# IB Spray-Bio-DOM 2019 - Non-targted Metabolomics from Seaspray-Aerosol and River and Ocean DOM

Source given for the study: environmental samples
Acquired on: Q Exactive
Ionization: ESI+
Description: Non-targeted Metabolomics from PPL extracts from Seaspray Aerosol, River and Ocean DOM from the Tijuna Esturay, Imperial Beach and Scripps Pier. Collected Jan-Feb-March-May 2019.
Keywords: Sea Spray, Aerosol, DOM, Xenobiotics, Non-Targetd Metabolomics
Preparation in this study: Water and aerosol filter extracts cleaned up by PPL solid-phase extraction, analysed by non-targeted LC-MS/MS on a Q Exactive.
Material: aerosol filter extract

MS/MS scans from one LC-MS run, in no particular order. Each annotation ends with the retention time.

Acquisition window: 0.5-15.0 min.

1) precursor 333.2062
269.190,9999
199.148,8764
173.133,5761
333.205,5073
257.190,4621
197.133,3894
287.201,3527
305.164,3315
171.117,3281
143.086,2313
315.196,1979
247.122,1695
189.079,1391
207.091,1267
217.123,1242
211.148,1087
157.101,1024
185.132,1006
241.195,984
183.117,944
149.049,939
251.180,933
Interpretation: Composition C20H29O4+; not identified further. RT 8.01 min.
Peak assignments: 143.086 C11H11+; 157.101 C12H13+; 171.117 C13H15+; 173.133 C13H17+; 183.117 C14H15+; 185.132 C14H17+; 197.133 C15H17+; 199.148 C15H19+; 211.148 C16H19+; 217.123 C14H17O2+; 241.195 C18H25+; 251.180 C19H23+; 257.190 C18H25O+; 269.190 C19H25O+; 287.201 C19H27O2+; 315.196 C20H27O3+; 333.205 C20H29O4+ precursor

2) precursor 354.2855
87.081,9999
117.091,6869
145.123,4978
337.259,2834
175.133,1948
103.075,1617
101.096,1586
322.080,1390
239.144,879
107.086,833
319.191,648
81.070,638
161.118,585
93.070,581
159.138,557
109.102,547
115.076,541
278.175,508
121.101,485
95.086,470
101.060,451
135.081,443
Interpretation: Ion C17H40NO6+, likely [M+NH4]+ of C17H36O6; structure open. RT 7.61 min.
Peak assignments: 81.070 C6H9+; 87.081 C5H11O+; 93.070 C7H9+; 95.086 C7H11+; 101.060 C5H9O2+; 101.096 C6H13O+; 103.075 C5H11O2+; 107.086 C8H11+; 109.102 C8H13+; 115.076 C6H11O2+; 117.091 C6H13O2+; 135.081 C9H11O+; 145.123 C8H17O2+; 159.138 C9H19O2+; 161.118 C8H17O3+; 175.133 C9H19O3+; 337.259 C17H37O6+
Candidates for C17H36O6 [M+NH4]+, with the chance of each: CCOCC(C)OCC(C)OCC(C)OCC(C)OCC(C)O 0.10; none of these 0.90

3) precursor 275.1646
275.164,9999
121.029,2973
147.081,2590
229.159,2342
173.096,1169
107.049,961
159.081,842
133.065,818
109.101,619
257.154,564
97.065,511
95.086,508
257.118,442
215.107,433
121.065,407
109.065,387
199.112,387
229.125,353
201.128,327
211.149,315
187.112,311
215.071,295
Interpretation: Composition C17H23O3+; not identified further. RT 8.11 min.
Peak assignments: 95.086 C7H11+; 97.065 C6H9O+; 107.049 C7H7O+; 109.065 C7H9O+; 109.101 C8H13+; 121.029 C7H5O2+; 121.065 C8H9O+; 133.065 C9H9O+; 147.081 C10H11O+; 159.081 C11H11O+; 173.096 C12H13O+; 187.112 C13H15O+; 199.112 C14H15O+; 201.128 C14H17O+; 211.149 C16H19+; 215.107 C14H15O2+; 229.159 C16H21O+; 257.154 C17H21O2+; 275.164 C17H23O3+ precursor

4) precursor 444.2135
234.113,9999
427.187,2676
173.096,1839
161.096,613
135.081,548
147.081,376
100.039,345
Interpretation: Composition C23H30N3O6+; not identified further. RT 8.13 min.
Peak assignments: 135.081 C9H11O+; 161.096 C11H13O+; 173.096 C12H13O+; 234.113 C13H16NO3+; 427.187 C23H27N2O6+

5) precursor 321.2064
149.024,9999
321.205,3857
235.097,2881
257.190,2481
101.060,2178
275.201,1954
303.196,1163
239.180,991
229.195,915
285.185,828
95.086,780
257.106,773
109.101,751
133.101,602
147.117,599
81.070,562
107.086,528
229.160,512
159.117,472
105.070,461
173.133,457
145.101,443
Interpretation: Ion C19H29O4+, likely [M+H]+ of C19H28O4; structure open. RT 7.97 min.
Peak assignments: 81.070 C6H9+; 95.086 C7H11+; 101.060 C5H9O2+; 105.070 C8H9+; 107.086 C8H11+; 109.101 C8H13+; 133.101 C10H13+; 145.101 C11H13+; 147.117 C11H15+; 149.024 C8H5O3+; 159.117 C12H15+; 173.133 C13H17+; 229.160 C16H21O+; 229.195 C17H25+; 235.097 C13H15O4+; 239.180 C18H23+; 257.190 C18H25O+; 275.201 C18H27O2+; 285.185 C19H25O2+; 303.196 C19H27O3+; 321.205 C19H29O4+ precursor

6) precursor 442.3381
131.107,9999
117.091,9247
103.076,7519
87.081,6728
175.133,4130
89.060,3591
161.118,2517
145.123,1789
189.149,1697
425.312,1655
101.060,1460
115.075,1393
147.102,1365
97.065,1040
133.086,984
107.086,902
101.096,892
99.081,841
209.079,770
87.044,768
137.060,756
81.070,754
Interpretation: Ion C21H48NO8+, likely [M+NH4]+ of C21H44O8; structure open. Likely class: Organooxygen compounds. RT 7.51 min.
Peak assignments: 81.070 C6H9+; 87.044 C4H7O2+; 87.081 C5H11O+; 89.060 C4H9O2+; 97.065 C6H9O+; 99.081 C6H11O+; 101.060 C5H9O2+; 101.096 C6H13O+; 103.076 C5H11O2+; 107.086 C8H11+; 115.075 C6H11O2+; 117.091 C6H13O2+; 131.107 C7H15O2+; 133.086 C6H13O3+; 137.060 C8H9O2+; 145.123 C8H17O2+; 147.102 C7H15O3+; 161.118 C8H17O3+; 175.133 C9H19O3+; 189.149 C10H21O3+; 425.312 C21H45O8+

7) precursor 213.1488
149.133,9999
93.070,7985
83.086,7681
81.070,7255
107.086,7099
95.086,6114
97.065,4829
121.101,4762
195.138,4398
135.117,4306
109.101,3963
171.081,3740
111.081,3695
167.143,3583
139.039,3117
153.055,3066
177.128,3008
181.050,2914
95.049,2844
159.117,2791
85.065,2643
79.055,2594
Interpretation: Composition C12H21O3+; not identified further. RT 7.96 min.
Peak assignments: 79.055 C6H7+; 81.070 C6H9+; 83.086 C6H11+; 85.065 C5H9O+; 93.070 C7H9+; 95.049 C6H7O+; 95.086 C7H11+; 97.065 C6H9O+; 107.086 C8H11+; 109.101 C8H13+; 111.081 C7H11O+; 135.117 C10H15+; 149.133 C11H17+; 159.117 C12H15+; 167.143 C11H19O+; 177.128 C12H17O+; 195.138 C12H19O2+

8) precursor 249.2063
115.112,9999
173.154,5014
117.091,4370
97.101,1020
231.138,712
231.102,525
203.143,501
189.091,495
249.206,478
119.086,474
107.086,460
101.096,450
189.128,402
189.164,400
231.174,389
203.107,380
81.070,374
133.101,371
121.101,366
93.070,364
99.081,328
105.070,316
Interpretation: Ion C13H29O4+, likely [M+H]+ of C13H28O4; structure open. Likely class: Organooxygen compounds. RT 8.04 min.
Peak assignments: 97.101 C7H13+; 101.096 C6H13O+; 107.086 C8H11+; 115.112 C7H15O+; 117.091 C6H13O2+; 119.086 C9H11+; 173.154 C10H21O2+; 249.206 C13H29O4+ precursor

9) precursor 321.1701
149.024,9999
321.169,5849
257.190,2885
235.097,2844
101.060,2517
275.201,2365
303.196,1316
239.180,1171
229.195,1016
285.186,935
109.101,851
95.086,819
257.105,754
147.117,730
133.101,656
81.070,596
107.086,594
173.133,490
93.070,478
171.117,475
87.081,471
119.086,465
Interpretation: Ion formula probably C18H25O5+. RT 7.97 min.
Peak assignments: 81.070 C6H9+; 87.081 C5H11O+; 93.070 C7H9+; 95.086 C7H11+; 101.060 C5H9O2+; 107.086 C8H11+; 109.101 C8H13+; 119.086 C9H11+; 133.101 C10H13+; 147.117 C11H15+; 149.024 C8H5O3+; 171.117 C13H15+; 173.133 C13H17+; 235.097 C13H15O4+; 321.169 C18H25O5+ precursor

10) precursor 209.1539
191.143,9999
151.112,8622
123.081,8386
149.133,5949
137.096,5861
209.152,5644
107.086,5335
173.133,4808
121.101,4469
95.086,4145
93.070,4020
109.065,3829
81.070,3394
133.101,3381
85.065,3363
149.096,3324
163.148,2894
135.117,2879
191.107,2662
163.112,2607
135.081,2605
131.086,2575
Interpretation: Composition C13H21O2+; not identified further. RT 7.62 min.
Peak assignments: 81.070 C6H9+; 85.065 C5H9O+; 93.070 C7H9+; 95.086 C7H11+; 107.086 C8H11+; 109.065 C7H9O+; 123.081 C8H11O+; 131.086 C10H11+; 133.101 C10H13+; 135.081 C9H11O+; 135.117 C10H15+; 137.096 C9H13O+; 149.096 C10H13O+; 149.133 C11H17+; 151.112 C10H15O+; 163.112 C11H15O+; 163.148 C12H19+; 173.133 C13H17+; 191.143 C13H19O+; 209.152 C13H21O2+ precursor

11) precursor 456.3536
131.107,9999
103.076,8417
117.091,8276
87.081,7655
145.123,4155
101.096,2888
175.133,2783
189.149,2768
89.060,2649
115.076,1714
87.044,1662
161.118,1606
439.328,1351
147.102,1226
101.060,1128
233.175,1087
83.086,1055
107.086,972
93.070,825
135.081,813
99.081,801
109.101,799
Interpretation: Ion C22H50NO8+, likely [M+NH4]+ of C22H46O8; structure open. Likely class: Organooxygen compounds. RT 8.28 min.
Peak assignments: 83.086 C6H11+; 87.044 C4H7O2+; 87.081 C5H11O+; 89.060 C4H9O2+; 93.070 C7H9+; 99.081 C6H11O+; 101.060 C5H9O2+; 101.096 C6H13O+; 103.076 C5H11O2+; 107.086 C8H11+; 109.101 C8H13+; 115.076 C6H11O2+; 117.091 C6H13O2+; 131.107 C7H15O2+; 135.081 C9H11O+; 145.123 C8H17O2+; 147.102 C7H15O3+; 161.118 C8H17O3+; 175.133 C9H19O3+; 189.149 C10H21O3+; 233.175 C12H25O4+; 439.328 C22H47O8+

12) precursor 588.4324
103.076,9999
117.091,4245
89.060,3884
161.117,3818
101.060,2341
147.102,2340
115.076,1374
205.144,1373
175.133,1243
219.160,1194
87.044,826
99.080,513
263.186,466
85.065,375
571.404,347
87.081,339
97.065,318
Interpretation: Ion C28H62NO11+, likely [M+NH4]+ of C28H58O11; structure open. RT 7.71 min.
Peak assignments: 87.044 C4H7O2+; 89.060 C4H9O2+; 99.080 C6H11O+; 101.060 C5H9O2+; 103.076 C5H11O2+; 115.076 C6H11O2+; 117.091 C6H13O2+; 147.102 C7H15O3+; 161.117 C8H17O3+; 175.133 C9H19O3+; 205.144 C10H21O4+; 219.160 C11H23O4+; 263.186 C13H27O5+

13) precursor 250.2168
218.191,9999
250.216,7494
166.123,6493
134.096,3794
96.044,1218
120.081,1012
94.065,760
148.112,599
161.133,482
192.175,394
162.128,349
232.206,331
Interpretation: Ion C16H28NO+, likely [M+H]+ of C16H27NO; structure open. RT 7.59 min.
Peak assignments: 94.065 C6H8N+; 96.044 C5H6NO+; 120.081 C8H10N+; 134.096 C9H12N+; 148.112 C10H14N+; 161.133 C12H17+; 166.123 C10H16NO+; 218.191 C15H24N+; 250.216 C16H28NO+ precursor

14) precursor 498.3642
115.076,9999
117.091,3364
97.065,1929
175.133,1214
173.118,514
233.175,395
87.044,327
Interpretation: Ion C24H52NO9+, likely [M+NH4]+ of C24H48O9; structure open. RT 8.02 min.
Peak assignments: 97.065 C6H9O+; 115.076 C6H11O2+; 117.091 C6H13O2+; 173.118 C9H17O3+; 175.133 C9H19O3+

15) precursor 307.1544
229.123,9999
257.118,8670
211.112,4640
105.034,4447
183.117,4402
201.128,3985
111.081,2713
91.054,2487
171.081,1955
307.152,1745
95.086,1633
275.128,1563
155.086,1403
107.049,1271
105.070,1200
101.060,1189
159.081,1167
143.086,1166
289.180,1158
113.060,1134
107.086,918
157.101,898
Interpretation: Ion C17H23O5+, likely [M+H]+ of C17H22O5; structure open. RT 8.06 min.
Peak assignments: 91.054 C7H7+; 95.086 C7H11+; 101.060 C5H9O2+; 105.034 C7H5O+; 105.070 C8H9+; 107.049 C7H7O+; 107.086 C8H11+; 111.081 C7H11O+; 113.060 C6H9O2+; 143.086 C11H11+; 155.086 C12H11+; 157.101 C12H13+; 159.081 C11H11O+; 171.081 C12H11O+; 183.117 C14H15+; 201.128 C14H17O+; 211.112 C15H15O+; 229.123 C15H17O2+; 257.118 C16H17O3+; 275.128 C16H19O4+; 307.152 C17H23O5+ precursor

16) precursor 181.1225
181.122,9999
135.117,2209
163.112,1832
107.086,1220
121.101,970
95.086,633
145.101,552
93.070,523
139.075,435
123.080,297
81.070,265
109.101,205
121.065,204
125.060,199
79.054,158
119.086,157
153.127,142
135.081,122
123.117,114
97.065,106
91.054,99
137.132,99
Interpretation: Putatively Dihydroactinidiolide (C11H16O2, [M+H]+): CC1(C)CCCC2(C)OC(=O)C=C12. RT 7.81 min.
Peak assignments: 79.054 C6H7+; 81.070 C6H9+; 91.054 C7H7+; 93.070 C7H9+; 95.086 C7H11+; 97.065 C6H9O+; 107.086 C8H11+; 109.101 C8H13+; 119.086 C9H11+; 121.065 C8H9O+; 123.080 C8H11O+; 125.060 C7H9O2+; 135.117 C10H15+; 137.132 C10H17+; 139.075 C8H11O2+; 145.101 C11H13+; 153.127 C10H17O+; 163.112 C11H15O+; 181.122 C11H17O2+ precursor

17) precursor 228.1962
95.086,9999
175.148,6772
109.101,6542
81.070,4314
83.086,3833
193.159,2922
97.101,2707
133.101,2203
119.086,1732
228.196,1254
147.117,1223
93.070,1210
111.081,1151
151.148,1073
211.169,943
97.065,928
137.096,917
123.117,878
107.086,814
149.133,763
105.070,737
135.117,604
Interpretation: Composition C13H26NO2+; not identified further. RT 8.22 min.
Peak assignments: 81.070 C6H9+; 83.086 C6H11+; 93.070 C7H9+; 95.086 C7H11+; 97.065 C6H9O+; 97.101 C7H13+; 105.070 C8H9+; 107.086 C8H11+; 109.101 C8H13+; 111.081 C7H11O+; 119.086 C9H11+; 123.117 C9H15+; 133.101 C10H13+; 135.117 C10H15+; 147.117 C11H15+; 149.133 C11H17+; 151.148 C11H19+; 175.148 C13H19+; 193.159 C13H21O+; 211.169 C13H23O2+; 228.196 C13H26NO2+ precursor

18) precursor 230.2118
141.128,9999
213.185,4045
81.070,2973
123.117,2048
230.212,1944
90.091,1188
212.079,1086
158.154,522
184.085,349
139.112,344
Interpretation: Composition C13H28NO2+; not identified further. RT 7.73 min.
Peak assignments: 81.070 C6H9+; 90.091 C4H12NO+; 123.117 C9H15+; 141.128 C9H17O+; 158.154 C9H20NO+; 213.185 C13H25O2+; 230.212 C13H28NO2+ precursor

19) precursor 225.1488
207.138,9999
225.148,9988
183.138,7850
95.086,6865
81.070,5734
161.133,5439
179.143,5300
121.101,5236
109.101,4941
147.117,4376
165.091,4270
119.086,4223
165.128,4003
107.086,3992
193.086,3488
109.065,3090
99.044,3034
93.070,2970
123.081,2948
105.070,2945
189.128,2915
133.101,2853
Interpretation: Composition C13H21O3+; not identified further. RT 7.77 min.
Peak assignments: 81.070 C6H9+; 93.070 C7H9+; 95.086 C7H11+; 99.044 C5H7O2+; 105.070 C8H9+; 107.086 C8H11+; 109.065 C7H9O+; 109.101 C8H13+; 119.086 C9H11+; 123.081 C8H11O+; 133.101 C10H13+; 147.117 C11H15+; 161.133 C12H17+; 165.091 C10H13O2+; 165.128 C11H17O+; 179.143 C12H19O+; 183.138 C11H19O2+; 189.128 C13H17O+; 207.138 C13H19O2+; 225.148 C13H21O3+ precursor

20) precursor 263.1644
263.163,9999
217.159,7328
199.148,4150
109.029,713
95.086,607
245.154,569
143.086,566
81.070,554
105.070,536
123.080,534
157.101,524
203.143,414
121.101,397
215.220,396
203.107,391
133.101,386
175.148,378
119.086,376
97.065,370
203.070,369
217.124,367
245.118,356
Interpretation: Ion C16H23O3+, likely [M+H]+ of C16H22O3; structure open. RT 7.61 min.
Peak assignments: 81.070 C6H9+; 95.086 C7H11+; 97.065 C6H9O+; 105.070 C8H9+; 109.029 C6H5O2+; 119.086 C9H11+; 123.080 C8H11O+; 133.101 C10H13+; 143.086 C11H11+; 157.101 C12H13+; 175.148 C13H19+; 199.148 C15H19+; 203.107 C13H15O2+; 203.143 C14H19O+; 217.159 C15H21O+; 245.154 C16H21O2+; 263.163 C16H23O3+ precursor

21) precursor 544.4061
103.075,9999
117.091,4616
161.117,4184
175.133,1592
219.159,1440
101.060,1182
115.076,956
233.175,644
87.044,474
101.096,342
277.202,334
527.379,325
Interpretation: Ion C26H58NO10+, likely [M+NH4]+ of C26H54O10; structure open. RT 7.76 min.
Peak assignments: 87.044 C4H7O2+; 101.060 C5H9O2+; 103.075 C5H11O2+; 115.076 C6H11O2+; 117.091 C6H13O2+; 161.117 C8H17O3+; 175.133 C9H19O3+; 219.159 C11H23O4+; 233.175 C12H25O4+
Candidates for C26H54O10 [M+NH4]+, with the chance of each: CC(O)COC(C)COC(C)COC(C)COC(C)COC(C)COC(C)COC(C)COCCO (in silico) 0.15; CCOCC(O)COC(C)COC(C)COC(C)COC(C)COC(C)COC(C)COC(C)CO 0.05; CC(CO)OCC(C)OCC(C)OCC(C)OCC(C)OCC(C)OCC(C)OCC(C)OCCO (in silico) 0.05; none of these 0.75

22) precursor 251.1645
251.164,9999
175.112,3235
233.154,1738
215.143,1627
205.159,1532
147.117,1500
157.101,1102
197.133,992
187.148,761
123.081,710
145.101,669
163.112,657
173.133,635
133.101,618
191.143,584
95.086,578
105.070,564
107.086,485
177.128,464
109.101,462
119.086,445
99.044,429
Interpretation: Ion C15H23O3+, likely [M+H]+ of C15H22O3; structure open. RT 8.19 min.
Peak assignments: 95.086 C7H11+; 99.044 C5H7O2+; 105.070 C8H9+; 107.086 C8H11+; 109.101 C8H13+; 119.086 C9H11+; 123.081 C8H11O+; 133.101 C10H13+; 145.101 C11H13+; 147.117 C11H15+; 157.101 C12H13+; 163.112 C11H15O+; 173.133 C13H17+; 175.112 C12H15O+; 177.128 C12H17O+; 187.148 C14H19+; 191.143 C13H19O+; 197.133 C15H17+; 205.159 C14H21O+; 215.143 C15H19O+; 233.154 C15H21O2+; 251.164 C15H23O3+ precursor

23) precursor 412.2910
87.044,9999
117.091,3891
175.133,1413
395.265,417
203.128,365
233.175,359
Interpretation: Ion C19H42NO8+, likely [M+NH4]+ of C19H38O8; structure open. RT 7.66 min.
Peak assignments: 87.044 C4H7O2+; 117.091 C6H13O2+; 175.133 C9H19O3+; 395.265 C19H39O8+
Candidates for C19H38O8 [M+NH4]+, with the chance of each: CC(O)COC(C)COC(C)COC(C)COC(C)COC(C)COC=O (in silico) 0.14; CC(COC(C)COC(C)COC(C)COC(C)COC(C)CO)OC=O (in silico) 0.06; none of these 0.80
